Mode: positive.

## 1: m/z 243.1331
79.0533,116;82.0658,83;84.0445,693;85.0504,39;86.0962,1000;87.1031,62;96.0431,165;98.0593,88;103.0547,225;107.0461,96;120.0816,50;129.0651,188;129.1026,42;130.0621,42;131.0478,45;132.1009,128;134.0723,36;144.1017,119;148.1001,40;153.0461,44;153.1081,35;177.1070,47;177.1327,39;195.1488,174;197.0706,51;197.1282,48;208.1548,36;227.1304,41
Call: Composition C11H19N2O4+; not identified further. Class: Carboxylic acids and derivatives. Confidence 1.00. Eluted at 2.5 min.
Peak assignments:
  197.1282 C10H17N2O2+ loss of CH2O2
  144.1017 C7H14NO2+ loss of C4H5NO2
  129.1026 C6H13N2O+
  129.0651 C5H9N2O2+
  120.0816 C8H10N+
  107.0461 C2H7N2O3+
  103.0547 C8H7+
  98.0593 C5H8NO+
  86.0962 C5H12N+
  84.0445 C4H6NO+
  82.0658 C5H8N+
  79.0533 C6H7+

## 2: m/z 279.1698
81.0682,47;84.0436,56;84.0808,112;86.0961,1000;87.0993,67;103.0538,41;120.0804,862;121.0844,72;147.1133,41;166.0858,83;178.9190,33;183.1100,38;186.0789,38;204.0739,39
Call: [M+H]+ of C15H22N2O3. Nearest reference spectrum H-Leu-Phe-OH, CC(C)CC(N)C(=O)NC(Cc1ccccc1)C(=O)O; the fit is partial, so an isomer is as likely. Compound class: Carboxylic acids and derivatives. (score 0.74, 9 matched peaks). Eluted at 2.5 min.
Peak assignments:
  166.0858 C9H12NO2+
  147.1133 C6H15N2O2+
  120.0804 C8H10N+
  86.0961 C5H12N+
  84.0808 C5H10N+
  84.0436 C4H6NO+

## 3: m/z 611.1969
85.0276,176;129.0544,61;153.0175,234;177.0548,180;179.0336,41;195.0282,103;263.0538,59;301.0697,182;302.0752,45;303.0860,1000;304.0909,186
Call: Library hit: Hesperidin; C28H34O15; [M+H]+; COc1ccc(C2CC(=O)c3c(O)cc(OC4OC(COC5OC(C)C(O)C(O)C5O)C(O)C(O)C4O)cc3O2)cc1O. The spectrum does not separate it from Neohesperidin (COc1ccc(C2CC(=O)c3c(O)cc(OC4OC(CO)C(O)C(O)C4OC4OC(C)C(O)C(O)C4O)cc3O2)cc1O). Class: Phenylpropanoids and polyketides / Flavonoids. Eluted at 2.8 min.
Peak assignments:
  303.0860 C16H15O6+
  301.0697 C16H13O6+
  263.0538 C13H11O6+
  195.0282 C9H7O5+
  179.0336 C9H7O4+
  177.0548 C10H9O3+
  153.0175 C7H5O4+
  129.0544 C6H9O3+
  85.0276 C4H5O2+

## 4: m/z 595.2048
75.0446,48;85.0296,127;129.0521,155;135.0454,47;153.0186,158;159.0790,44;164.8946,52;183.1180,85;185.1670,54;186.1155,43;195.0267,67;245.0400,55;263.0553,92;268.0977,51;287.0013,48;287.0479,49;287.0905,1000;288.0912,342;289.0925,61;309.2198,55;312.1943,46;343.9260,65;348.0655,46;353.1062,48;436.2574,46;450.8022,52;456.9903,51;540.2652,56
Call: Composition C28H35O14+; not identified further. Confidence 0.95. Eluted at 3.3 min.
Peak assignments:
  353.1062 C13H21O11+
  309.2198 C22H29O+
  287.0905 C16H15O5+
  263.0553 C13H11O6+
  153.0186 C7H5O4+
  75.0446 C3H7O2+
Possible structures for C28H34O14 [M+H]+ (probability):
  0.11 isosakuranetin-7-O-neohesperidoside, COc1ccc(C2CC(=O)c3c(O)cc(OC4OC(CO)C(O)C(O)C4OC4OC(C)C(O)C(O)C4O)cc3O2)cc1
  0.89 other

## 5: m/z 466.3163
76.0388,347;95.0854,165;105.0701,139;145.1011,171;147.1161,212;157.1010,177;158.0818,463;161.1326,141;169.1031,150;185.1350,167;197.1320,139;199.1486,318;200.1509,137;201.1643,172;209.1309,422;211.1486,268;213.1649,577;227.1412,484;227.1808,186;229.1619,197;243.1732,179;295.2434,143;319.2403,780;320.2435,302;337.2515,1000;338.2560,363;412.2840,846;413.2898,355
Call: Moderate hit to glycocholic acid, CC(CCC(=O)NCC(=O)O)C1CCC2C3C(O)CC4CC(O)CCC4(C)C3CC(O)C12C; C26H43NO6 as [M+H]+. The formula is firmer than the structure. Compound class: Lipids and lipid-like molecules > Steroids and steroid derivatives. Eluted at 4.2 min.
Peak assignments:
  412.2840 C26H38NO3+ loss of 3 H2O
  337.2515 C24H33O+
  319.2403 C24H31+
  213.1649 C16H21+
  211.1486 C16H19+
  201.1643 C15H21+
  199.1486 C15H19+
  197.1320 C15H17+
  161.1326 C12H17+
  158.0818 C7H12NO3+
  157.1010 C12H13+
  147.1161 C11H15+
  145.1011 C11H13+
  105.0701 C8H9+
  95.0854 C7H11+

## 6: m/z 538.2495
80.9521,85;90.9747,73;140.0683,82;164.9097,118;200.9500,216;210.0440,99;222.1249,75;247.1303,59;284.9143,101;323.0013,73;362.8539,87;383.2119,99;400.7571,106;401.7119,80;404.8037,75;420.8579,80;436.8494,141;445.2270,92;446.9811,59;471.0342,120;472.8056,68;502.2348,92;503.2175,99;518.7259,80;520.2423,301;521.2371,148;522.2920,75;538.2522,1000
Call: No confident match or formula. Eluted at 4.7 min.

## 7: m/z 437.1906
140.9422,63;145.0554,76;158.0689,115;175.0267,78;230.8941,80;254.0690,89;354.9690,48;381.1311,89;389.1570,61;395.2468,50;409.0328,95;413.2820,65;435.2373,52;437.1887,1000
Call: Not annotated. Eluted at 5.5 min.

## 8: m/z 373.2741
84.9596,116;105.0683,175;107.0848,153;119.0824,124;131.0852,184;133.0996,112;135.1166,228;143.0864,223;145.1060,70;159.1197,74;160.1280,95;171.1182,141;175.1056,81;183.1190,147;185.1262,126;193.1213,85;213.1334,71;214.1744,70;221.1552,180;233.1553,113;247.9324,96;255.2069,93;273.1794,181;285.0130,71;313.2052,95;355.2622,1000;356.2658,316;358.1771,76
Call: Composition C24H37O3+; not identified further. Class: Steroids and steroid derivatives. Confidence 1.00. Eluted at 5.6 min.
Peak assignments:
  355.2622 C24H35O2+ loss of H2O
  193.1213 C12H17O2+
  143.0864 C11H11+
  135.1166 C10H15+
  131.0852 C10H11+
  107.0848 C8H11+

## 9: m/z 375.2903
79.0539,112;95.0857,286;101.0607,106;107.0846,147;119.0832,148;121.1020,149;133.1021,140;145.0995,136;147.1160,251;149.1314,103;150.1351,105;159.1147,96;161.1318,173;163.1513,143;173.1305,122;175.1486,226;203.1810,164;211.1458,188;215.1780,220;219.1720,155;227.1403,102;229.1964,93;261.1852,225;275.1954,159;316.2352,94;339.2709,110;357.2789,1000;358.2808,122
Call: Composition C24H39O3+; not identified further. Class: Steroids and steroid derivatives. Confidence 1.00. Eluted at 5.8 min.
Peak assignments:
  357.2789 C24H37O2+ loss of H2O
  261.1852 C17H25O2+
  229.1964 C17H25+
  175.1486 C13H19+
  161.1318 C12H17+
  147.1160 C11H15+
  133.1021 C10H13+
  121.1020 C9H13+
  107.0846 C8H11+
  101.0607 C5H9O2+
  95.0857 C7H11+
  79.0539 C6H7+

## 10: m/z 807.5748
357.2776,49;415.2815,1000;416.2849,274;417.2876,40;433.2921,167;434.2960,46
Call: Composition C48H80NaO8+; not identified further. Class: Steroids and steroid derivatives. Confidence 0.97. Eluted at 5.9 min.
Peak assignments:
  433.2921 C24H42NaO5+
  415.2815 C24H40NaO4+

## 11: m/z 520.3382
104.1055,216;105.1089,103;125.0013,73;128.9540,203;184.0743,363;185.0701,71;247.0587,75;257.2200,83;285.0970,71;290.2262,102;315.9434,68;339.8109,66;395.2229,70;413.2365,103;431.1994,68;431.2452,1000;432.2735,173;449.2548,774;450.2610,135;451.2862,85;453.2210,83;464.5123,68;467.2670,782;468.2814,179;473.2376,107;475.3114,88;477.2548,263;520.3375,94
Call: Level 3: LPC 18:2 | C26H50NO7P | [M+H]+. Eluted at 6.0 min.
Peak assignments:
  520.3375 C26H51NO7P+ (precursor)
  431.2452 C21H38NO6P+•
  184.0743 C5H15NO4P+

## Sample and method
Mass spectrometer: maXis
Run type: medium control
Method: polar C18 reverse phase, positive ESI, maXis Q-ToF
Time: 72 h anaerobic incubation
Strain: Lactobacillus gasseri EX336960VC01
Medium: fecal culture medium with bile salts
Extract: methanol
Project: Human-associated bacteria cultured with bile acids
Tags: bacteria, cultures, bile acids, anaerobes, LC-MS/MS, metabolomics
